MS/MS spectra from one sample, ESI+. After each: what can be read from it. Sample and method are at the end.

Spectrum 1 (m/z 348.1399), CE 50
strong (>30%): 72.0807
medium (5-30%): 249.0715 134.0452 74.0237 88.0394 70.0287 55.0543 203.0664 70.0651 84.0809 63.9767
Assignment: Likely formula C13H21N3O8 ([M+H]+, ion C13H22N3O8+). (p = 1.00). RT 12.6 min.
Chance of each structure for C13H21N3O8 [M+H]+: Val-Asp-Asp, CC(C)C(N)C(=O)NC(CC(=O)O)C(=O)NC(CC(=O)O)C(=O)O: 30%; CC(C)C(N)C(=O)NC(CC(=O)NC(CC(=O)O)C(=O)O)C(=O)O (in silico): 4%; something else: 66%
Assigned peaks: 249.0715 C8H13N2O7+; 203.0664 C7H11N2O5+; 134.0452 C4H8NO4+; 88.0394 C3H6NO2+; 84.0809 C5H10N+; 74.0237 C2H4NO2+; 72.0807 C4H10N+; 70.0651 C4H8N+; 70.0287 C3H4NO+; 55.0543 C4H7+

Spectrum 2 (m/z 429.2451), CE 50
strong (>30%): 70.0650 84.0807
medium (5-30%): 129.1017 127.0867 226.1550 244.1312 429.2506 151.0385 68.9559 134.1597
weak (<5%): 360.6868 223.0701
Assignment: Likely formula C18H32N6O6 ([M+H]+, ion C18H33N6O6+). Class: Polypeptides. (p = 0.98). RT 12.5 min.
Assigned peaks: 226.1550 C11H20N3O2+; 151.0385 C8H7O3+; 129.1017 C6H13N2O+; 127.0867 C6H11N2O+; 84.0807 C5H10N+; 70.0650 C4H8N+

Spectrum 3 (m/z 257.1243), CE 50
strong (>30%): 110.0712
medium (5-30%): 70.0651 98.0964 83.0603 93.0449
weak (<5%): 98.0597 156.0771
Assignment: Likely formula C10H16N4O4 ([M+H]+, ion C10H17N4O4+). Class: Carboxylic acids and derivatives. (p = 1.00). RT 12.5 min.
Chance of each structure for C10H16N4O4 [M+H]+: Histidylthreonine, CC(O)C(NC(=O)C(N)Cc1c[nH]cn1)C(=O)O: 42%; Thr-His, CC(O)C(N)C(=O)NC(Cc1cnc[nH]1)C(=O)O: 7%; something else: 51%
Assigned peaks: 110.0712 C5H8N3+; 98.0964 C6H12N+; 98.0597 C5H8NO+; 93.0449 C5H5N2+; 83.0603 C4H7N2+; 70.0651 C4H8N+

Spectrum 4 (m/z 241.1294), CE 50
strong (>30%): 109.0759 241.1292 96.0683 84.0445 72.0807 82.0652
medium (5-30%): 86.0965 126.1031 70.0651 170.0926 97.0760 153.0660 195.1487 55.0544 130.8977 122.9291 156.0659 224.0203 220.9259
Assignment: Likely formula C10H16N4O3 ([M+H]+, ion C10H17N4O3+). (p = 0.98). RT 12.7 min.
Chance of each structure for C10H16N4O3 [M+H]+: Anserine, Cn1cncc1CC(NC(=O)CCN)C(=O)O: 30%; CC(NC(=O)C(N)Cc1cncn1C)C(=O)O: 8%; CC(N)C(=O)NC(Cc1cncn1C)C(=O)O: 5%; Cn1cnc(CC(N)C(=O)OC(=O)CCN)c1: 4%; something else: 53%
Assigned peaks: 241.1292 precursor; 170.0926 C7H12N3O2+; 156.0659 C7H10NO3+; 153.0660 C7H9N2O2+; 126.1031 C6H12N3+; 109.0759 C6H9N2+; 97.0760 C5H9N2+; 86.0965 C5H12N+; 84.0445 C4H6NO+; 82.0652 C5H8N+; 72.0807 C4H10N+; 70.0651 C4H8N+; 55.0544 C4H7+

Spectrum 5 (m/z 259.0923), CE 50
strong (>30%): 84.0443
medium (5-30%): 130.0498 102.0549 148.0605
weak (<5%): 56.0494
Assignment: The ion is C10H15N2O6+. Class: Carboxylic acids and derivatives. (p = 1.00). RT 12.4 min.
Assigned peaks: 148.0605 C5H10NO4+; 130.0498 C5H8NO3+; 102.0549 C4H8NO2+; 84.0443 C4H6NO+; 56.0494 C3H6N+

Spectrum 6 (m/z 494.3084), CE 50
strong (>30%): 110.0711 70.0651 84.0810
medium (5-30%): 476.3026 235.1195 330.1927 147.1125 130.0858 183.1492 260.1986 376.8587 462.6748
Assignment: Likely formula C23H39N7O5 ([M+H]+, ion C23H40N7O5+). Class: Polypeptides. (p = 0.98). RT 12.6 min.
Chance of each structure for C23H39N7O5 [M+H]+: CC(C)CC(NC(=O)C1CCCN1C(=O)C(N)Cc1cnc[nH]1)C(=O)NC(CCCCN)C(=O)O (in silico): 8%; CCC(C)C(NC(=O)C1CCCN1C(=O)C(N)Cc1cnc[nH]1)C(=O)NC(CCCCN)C(=O)O (in silico): 6%; something else: 86%
Assigned peaks: 330.1927 C17H24N5O2+; 235.1195 C11H15N4O2+; 183.1492 C10H19N2O+; 147.1125 C6H15N2O2+; 130.0858 C6H12NO2+; 110.0711 C5H8N3+; 84.0810 C5H10N+; 70.0651 C4H8N+

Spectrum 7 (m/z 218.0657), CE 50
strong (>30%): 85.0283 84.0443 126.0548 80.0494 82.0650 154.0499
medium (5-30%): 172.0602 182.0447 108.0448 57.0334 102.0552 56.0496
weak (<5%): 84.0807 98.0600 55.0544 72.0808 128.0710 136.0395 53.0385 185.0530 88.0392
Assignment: The ion is C8H12NO6+. Class: Carboxylic acids and derivatives. (p = 1.00). RT 12.7 min.
Assigned peaks: 182.0447 C8H8NO4+; 172.0602 C7H10NO4+; 154.0499 C7H8NO3+; 126.0548 C6H8NO2+; 108.0448 C6H6NO+; 102.0552 C4H8NO2+; 98.0600 C5H8NO+; 85.0283 C4H5O2+; 84.0807 C5H10N+; 84.0443 C4H6NO+; 82.0650 C5H8N+; 80.0494 C5H6N+; 57.0334 C3H5O+; 56.0496 C3H6N+; 55.0544 C4H7+

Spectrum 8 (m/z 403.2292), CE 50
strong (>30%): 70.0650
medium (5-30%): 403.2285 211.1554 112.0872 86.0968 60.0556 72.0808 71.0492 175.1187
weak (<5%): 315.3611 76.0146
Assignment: Likely formula C16H30N6O6 ([M+H]+, ion C16H31N6O6+). (p = 0.98). RT 12.5 min.
Assigned peaks: 403.2285 precursor; 211.1554 C10H19N4O+; 175.1187 C6H15N4O2+; 112.0872 C5H10N3+; 86.0968 C5H12N+; 72.0808 C4H10N+; 71.0492 C4H7O+; 70.0650 C4H8N+

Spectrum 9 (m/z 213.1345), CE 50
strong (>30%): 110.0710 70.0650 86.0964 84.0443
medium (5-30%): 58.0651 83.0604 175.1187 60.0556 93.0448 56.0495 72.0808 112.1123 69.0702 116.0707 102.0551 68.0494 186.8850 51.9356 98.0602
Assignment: Likely formula C9H16N4O2 ([M+H]+, ion C9H17N4O2+). Class: Carboxylic acids and derivatives. (p = 0.93). RT 12.5 min.
Chance of each structure for C9H16N4O2 [M+H]+: 3-aminopropyl (2S)-2-amino-3-(1H-imidazol-5-yl)propanoate, NCCCOC(=O)C(N)Cc1cnc[nH]1: 13%; NC(Cc1cnc[nH]1)C(=O)NCCCO (in silico): 6%; something else: 81%
Assigned peaks: 175.1187 C6H15N4O2+; 116.0707 C5H10NO2+; 112.1123 C7H14N+; 110.0710 C5H8N3+; 102.0551 C4H8NO2+; 98.0602 C5H8NO+; 93.0448 C5H5N2+; 86.0964 C5H12N+; 84.0443 C4H6NO+; 83.0604 C4H7N2+; 72.0808 C4H10N+; 70.0650 C4H8N+; 69.0702 C5H9+; 68.0494 C4H6N+; 58.0651 C3H8N+; 56.0495 C3H6N+

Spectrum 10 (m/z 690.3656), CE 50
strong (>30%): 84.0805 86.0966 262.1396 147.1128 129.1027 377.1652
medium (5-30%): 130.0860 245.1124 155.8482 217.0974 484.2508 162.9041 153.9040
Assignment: Likely formula C29H51N7O12 ([M+H]+, ion C29H52N7O12+). (p = 0.96). RT 12.7 min.
Assigned peaks: 262.1396 C10H20N3O5+; 245.1124 C10H17N2O5+; 217.0974 C12H13N2O2+; 147.1128 C6H15N2O2+; 130.0860 C6H12NO2+; 129.1027 C6H13N2O+; 86.0966 C5H12N+; 84.0805 C5H10N+

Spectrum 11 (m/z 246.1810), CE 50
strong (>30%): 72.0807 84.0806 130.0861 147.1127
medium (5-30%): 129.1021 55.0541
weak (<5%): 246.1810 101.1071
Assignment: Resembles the [M+H]+ spectrum of Lysyl-Isoleucine (CCC(C)C(NC(=O)C(N)CCCCN)C(=O)O, m/z 260.1969); the precursor differs by -CH2. Likely C11H23N3O3, observed as [M+H]+. The formula is firmer than the structure. RT 12.5 min.
Assigned peaks: 246.1810 precursor; 147.1127 C6H15N2O2+; 130.0861 C6H12NO2+; 129.1021 C6H13N2O+; 101.1071 C5H13N2+; 84.0806 C5H10N+; 72.0807 C4H10N+; 55.0541 C4H7+

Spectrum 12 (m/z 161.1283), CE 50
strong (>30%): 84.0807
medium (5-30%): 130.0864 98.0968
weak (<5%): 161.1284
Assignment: The ion is C7H17N2O2+. Class: Carboxylic acids and derivatives. (p = 1.00). RT 12.5 min.
Assigned peaks: 161.1284 precursor; 130.0864 C6H12NO2+; 98.0968 C6H12N+; 84.0807 C5H10N+

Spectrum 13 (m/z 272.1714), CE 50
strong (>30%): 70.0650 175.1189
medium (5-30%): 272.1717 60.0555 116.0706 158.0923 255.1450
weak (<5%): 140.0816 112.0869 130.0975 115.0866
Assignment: Likely formula C11H21N5O3 ([M+H]+, ion C11H22N5O3+). Class: Carboxylic acids and derivatives. (p = 0.98). RT 12.5 min.
Chance of each structure for C11H21N5O3 [M+H]+: NC(N)=NCCCC(N)C(=O)N1CCCC1C(=O)O: 40%; Prolylarginine, N=C(N)NCCCC(NC(=O)C1CCCN1)C(=O)O: 7%; something else: 53%
Assigned peaks: 272.1717 precursor; 255.1450 C11H19N4O3+; 175.1189 C6H15N4O2+; 158.0923 C6H12N3O2+; 140.0816 C6H10N3O+; 116.0706 C5H10NO2+; 112.0869 C5H10N3+; 70.0650 C4H8N+

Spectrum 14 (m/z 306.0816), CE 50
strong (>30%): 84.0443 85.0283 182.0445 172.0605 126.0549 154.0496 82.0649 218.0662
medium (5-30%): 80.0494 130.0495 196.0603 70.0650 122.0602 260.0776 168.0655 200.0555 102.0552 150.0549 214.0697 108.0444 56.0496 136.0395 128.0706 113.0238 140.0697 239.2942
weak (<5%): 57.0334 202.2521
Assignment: Likely formula C11H15NO9 ([M+H]+, ion C11H16NO9+). Class: Carboxylic acids and derivatives. (p = 0.99). RT 12.7 min.
Assigned peaks: 218.0662 C8H12NO6+; 200.0555 C8H10NO5+; 196.0603 C9H10NO4+; 182.0445 C8H8NO4+; 172.0605 C7H10NO4+; 168.0655 C8H10NO3+; 154.0496 C7H8NO3+; 150.0549 C8H8NO2+; 140.0697 C7H10NO2+; 136.0395 C7H6NO2+; 130.0495 C5H8NO3+; 128.0706 C6H10NO2+; 126.0549 C6H8NO2+; 122.0602 C7H8NO+; 113.0238 C5H5O3+; 108.0444 C6H6NO+; 102.0552 C4H8NO2+; 85.0283 C4H5O2+; 84.0443 C4H6NO+; 82.0649 C5H8N+; 80.0494 C5H6N+; 70.0650 C4H8N+; 57.0334 C3H5O+; 56.0496 C3H6N+

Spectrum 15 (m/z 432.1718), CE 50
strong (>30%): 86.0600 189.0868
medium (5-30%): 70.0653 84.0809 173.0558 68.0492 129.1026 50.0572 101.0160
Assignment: Likely formula C16H25N5O9 ([M+H]+, ion C16H26N5O9+). (p = 0.97). RT 12.5 min.
Assigned peaks: 189.0868 C7H13N2O4+; 173.0558 C6H9N2O4+; 129.1026 C6H13N2O+; 86.0600 C4H8NO+; 84.0809 C5H10N+; 70.0653 C4H8N+; 68.0492 C4H6N+

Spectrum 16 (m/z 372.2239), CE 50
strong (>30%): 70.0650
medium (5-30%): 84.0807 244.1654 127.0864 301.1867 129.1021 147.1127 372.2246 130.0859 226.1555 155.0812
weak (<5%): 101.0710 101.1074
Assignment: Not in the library, but it fragments like alanylprolyllysine (CC(N)C(=O)N1CCCC1C(=O)NC(CCCCN)C(=O)O) offset by +57.0215 = +C2H3NO. Formula C16H29N5O5, [M+H]+. Treat the relationship as a lead only. RT 12.6 min.
Assigned peaks: 372.2246 precursor; 301.1867 C13H25N4O4+; 244.1654 C11H22N3O3+; 226.1555 C11H20N3O2+; 155.0812 C7H11N2O2+; 147.1127 C6H15N2O2+; 130.0859 C6H12NO2+; 129.1021 C6H13N2O+; 127.0864 C6H11N2O+; 101.1074 C5H13N2+; 84.0807 C5H10N+; 70.0650 C4H8N+

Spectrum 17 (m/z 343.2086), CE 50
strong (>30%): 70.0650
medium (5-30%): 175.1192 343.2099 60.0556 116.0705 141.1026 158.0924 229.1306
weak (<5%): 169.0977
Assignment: Likely formula C14H26N6O4 ([M+H]+, ion C14H27N6O4+). Class: Polypeptides. (p = 1.00). RT 12.4 min.
Assigned peaks: 343.2099 precursor; 175.1192 C6H15N4O2+; 169.0977 C8H13N2O2+; 158.0924 C6H12N3O2+; 141.1026 C7H13N2O+; 116.0705 C5H10NO2+; 70.0650 C4H8N+

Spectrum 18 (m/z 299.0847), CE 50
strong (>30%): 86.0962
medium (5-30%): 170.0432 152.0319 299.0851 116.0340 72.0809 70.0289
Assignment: Likely formula C10H16N2O7 ([M+Na]+, ion C10H16N2NaO7+). (p = 0.91). RT 12.4 min.
Chance of each structure for C10H16N2O7 [M+Na]+: .gamma.-Glutamyl-L-glutamic Acid, NC(CCC(=O)NC(CCC(=O)O)C(=O)O)C(=O)O: 24%; Glu-glu, NC(CCC(=O)O)C(=O)NC(CCC(=O)O)C(=O)O: 4%; something else: 72%
Assigned peaks: 299.0851 precursor; 170.0432 C5H9NNaO4+; 152.0319 C5H7NNaO3+; 116.0340 C4H6NO3+; 86.0962 C5H12N+; 72.0809 C4H10N+; 70.0289 C3H4NO+

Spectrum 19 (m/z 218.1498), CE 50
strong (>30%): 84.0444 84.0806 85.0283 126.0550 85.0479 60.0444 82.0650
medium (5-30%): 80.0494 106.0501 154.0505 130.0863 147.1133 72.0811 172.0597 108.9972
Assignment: The ion is C9H20N3O3+. Class: Carboxylic acids and derivatives. (p = 0.99). RT 12.5 min.
Assigned peaks: 147.1133 C6H15N2O2+; 130.0863 C6H12NO2+; 126.0550 C6H8NO2+; 106.0501 C3H8NO3+; 85.0283 C4H5O2+; 84.0806 C5H10N+; 84.0444 C4H6NO+; 82.0650 C5H8N+; 80.0494 C5H6N+; 72.0811 C4H10N+; 60.0444 C2H6NO+

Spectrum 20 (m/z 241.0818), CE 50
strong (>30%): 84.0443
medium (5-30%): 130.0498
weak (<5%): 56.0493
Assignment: The ion is C10H13N2O5+. (p = 0.99). RT 12.5 min.
Chance of each structure for C10H14N2O6 [M+H-H2O]+: PyroGlu-Glu, O=C(O)CCC(NC(=O)C1CCC(=O)N1)C(=O)O: 21%; O=C(O)CCC1N=C(O)C(CCC(=O)O)N=C1O: 4%; NC(CCC(=O)O)C(=O)N1C(=O)CCC1C(=O)O (in silico): 3%; something else: 72%
Assigned peaks: 130.0498 C5H8NO3+; 84.0443 C4H6NO+

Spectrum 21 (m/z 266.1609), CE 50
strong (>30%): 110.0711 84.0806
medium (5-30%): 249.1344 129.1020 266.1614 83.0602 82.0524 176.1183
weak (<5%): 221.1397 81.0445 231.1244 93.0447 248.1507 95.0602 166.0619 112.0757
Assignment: Likely formula C12H19N5O2 ([M+H]+, ion C12H20N5O2+). (p = 0.74). RT 12.4 min.
Chance of each structure for C12H19N5O2 [M+H]+: NCCCCC1NC(=O)C(Cc2cnc[nH]2)NC1=O (in silico): 15%; something else: 85%
Assigned peaks: 266.1614 precursor; 249.1344 C12H17N4O2+; 176.1183 C10H14N3+; 129.1020 C6H13N2O+; 110.0711 C5H8N3+; 84.0806 C5H10N+; 83.0602 C4H7N2+; 81.0445 C4H5N2+

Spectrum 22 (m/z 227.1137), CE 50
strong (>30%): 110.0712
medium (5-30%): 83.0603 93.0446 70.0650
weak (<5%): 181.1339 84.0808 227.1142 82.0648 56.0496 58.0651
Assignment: The ion is C9H15N4O3+. Possibly formed in the source. (p = 1.00). RT 12.5 min.
Assigned peaks: 227.1142 precursor; 110.0712 C5H8N3+; 93.0446 C5H5N2+; 83.0603 C4H7N2+; 70.0650 C4H8N+

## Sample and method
Organism: Escherichia coli
Mass spectrometer: Thermo Orbitrap Exploris 240
Treatment: untreated growth control
Material: culture supernatant
Strain: clinical isolate
Time: 2 h
Title: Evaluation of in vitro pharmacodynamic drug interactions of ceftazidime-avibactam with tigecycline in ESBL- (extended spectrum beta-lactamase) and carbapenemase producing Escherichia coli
